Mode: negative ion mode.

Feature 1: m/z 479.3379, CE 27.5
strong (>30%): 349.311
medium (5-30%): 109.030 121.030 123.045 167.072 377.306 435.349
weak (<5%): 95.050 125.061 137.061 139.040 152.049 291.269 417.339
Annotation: Ion formula C28H47O6-; adduct and structure open. Confidence 0.94.
Peak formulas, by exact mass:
  435.349: C27H47O4- loss of CO2
  377.306: C24H41O3- loss of C4H6O3
  349.311: C23H41O2- loss of C5H6O4
  167.072: C9H11O3-
  125.061: C7H9O2-
  123.045: C7H7O2-
  121.030: C7H5O2-
  109.030: C6H5O2-

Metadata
Study organism: Glycine max
Mass spectrometer: Q Exactive
Data set: Reference metabolome of Glycine max, several tissues, redundant spectra removed
